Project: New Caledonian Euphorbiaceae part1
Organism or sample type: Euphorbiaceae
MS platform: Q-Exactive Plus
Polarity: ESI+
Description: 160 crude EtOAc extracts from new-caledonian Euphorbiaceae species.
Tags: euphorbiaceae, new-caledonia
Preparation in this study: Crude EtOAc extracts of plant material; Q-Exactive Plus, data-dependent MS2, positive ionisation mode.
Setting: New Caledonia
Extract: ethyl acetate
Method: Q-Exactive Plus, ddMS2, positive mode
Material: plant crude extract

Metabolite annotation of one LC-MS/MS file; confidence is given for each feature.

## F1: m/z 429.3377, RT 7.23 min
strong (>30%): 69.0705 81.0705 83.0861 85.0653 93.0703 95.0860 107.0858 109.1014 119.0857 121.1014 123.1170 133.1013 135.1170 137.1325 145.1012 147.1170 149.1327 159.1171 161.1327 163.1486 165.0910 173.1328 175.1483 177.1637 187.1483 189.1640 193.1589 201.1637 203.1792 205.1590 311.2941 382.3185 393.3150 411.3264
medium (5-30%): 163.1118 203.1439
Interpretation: [M+H]+ of C28H44O3. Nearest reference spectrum Ergosterol peroxide, CC(C)C(C)C=CC(C)C1CCC2C1(C)CCC1C23C=CC2(CC(O)CCC12C)OO3; the fit is partial, so an isomer is as likely. Compound class: Lipids and lipid-like molecules / Steroids and steroid derivatives.
Peak formulas, by exact mass: 411.3264 C28H43O2+ | 393.3150 C28H41O+ | 311.2941 C20H39O2+ | 187.1483 C14H19+ | 177.1637 C13H21+ | 175.1483 C13H19+ | 173.1328 C13H17+ | 163.1486 C12H19+ | 161.1327 C12H17+ | 159.1171 C12H15+ | 149.1327 C11H17+ | 147.1170 C11H15+ | 145.1012 C11H13+ | 137.1325 C10H17+ | 135.1170 C10H15+ | 133.1013 C10H13+ | 123.1170 C9H15+ | 119.0857 C9H11+ | 109.1014 C8H13+ | 107.0858 C8H11+ | 95.0860 C7H11+ | 93.0703 C7H9+ | 83.0861 C6H11+ | 81.0705 C6H9+ | 69.0705 C5H9+

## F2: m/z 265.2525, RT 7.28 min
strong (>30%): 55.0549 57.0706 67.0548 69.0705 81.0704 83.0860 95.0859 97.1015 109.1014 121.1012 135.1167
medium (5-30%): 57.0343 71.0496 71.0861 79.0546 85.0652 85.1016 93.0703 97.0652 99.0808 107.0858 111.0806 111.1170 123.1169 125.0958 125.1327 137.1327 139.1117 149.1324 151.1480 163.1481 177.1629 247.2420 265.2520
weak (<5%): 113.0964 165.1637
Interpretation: C18H34O2, seen as [M+H-H2O]+: FA 18:1. Double-bond position and branching are not determined.
Peak formulas, by exact mass: 265.2520 precursor | 247.2420 C18H31+ | 165.1637 C12H21+ | 163.1481 C12H19+ | 151.1480 C11H19+ | 149.1324 C11H17+ | 139.1117 C9H15O+ | 137.1327 C10H17+ | 135.1167 C10H15+ | 125.1327 C9H17+ | 125.0958 C8H13O+ | 123.1169 C9H15+ | 111.1170 C8H15+ | 111.0806 C7H11O+ | 109.1014 C8H13+ | 107.0858 C8H11+ | 99.0808 C6H11O+ | 97.1015 C7H13+ | 97.0652 C6H9O+ | 95.0859 C7H11+ | 93.0703 C7H9+ | 85.1016 C6H13+ | 85.0652 C5H9O+ | 83.0860 C6H11+ | 81.0704 C6H9+ | 79.0546 C6H7+ | 71.0861 C5H11+ | 71.0496 C4H7O+ | 69.0705 C5H9+ | 67.0548 C5H7+ | 57.0706 C4H9+ | 57.0343 C3H5O+ | 55.0549 C4H7+

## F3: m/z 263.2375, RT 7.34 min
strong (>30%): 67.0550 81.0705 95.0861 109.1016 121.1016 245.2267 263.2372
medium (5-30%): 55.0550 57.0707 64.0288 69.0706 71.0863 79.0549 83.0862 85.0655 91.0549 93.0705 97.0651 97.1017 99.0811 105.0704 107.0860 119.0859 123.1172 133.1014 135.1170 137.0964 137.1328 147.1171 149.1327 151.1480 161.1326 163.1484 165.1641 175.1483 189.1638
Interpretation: [M+H]+ of 2,4,6-Tri-tert-butylphenol (C18H30O); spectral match. CC(C)(C)c1cc(C(C)(C)C)c(O)c(C(C)(C)C)c1.
Peak formulas, by exact mass: 263.2372 precursor | 245.2267 C18H29+ | 189.1638 C14H21+ | 175.1483 C13H19+ | 163.1484 C12H19+ | 161.1326 C12H17+ | 149.1327 C11H17+ | 147.1171 C11H15+ | 135.1170 C10H15+ | 133.1014 C10H13+ | 123.1172 C9H15+ | 119.0859 C9H11+ | 109.1016 C8H13+ | 107.0860 C8H11+ | 105.0704 C8H9+ | 95.0861 C7H11+ | 93.0705 C7H9+ | 91.0549 C7H7+ | 83.0862 C6H11+ | 81.0705 C6H9+ | 79.0549 C6H7+ | 69.0706 C5H9+ | 67.0550 C5H7+ | 57.0707 C4H9+ | 55.0550 C4H7+
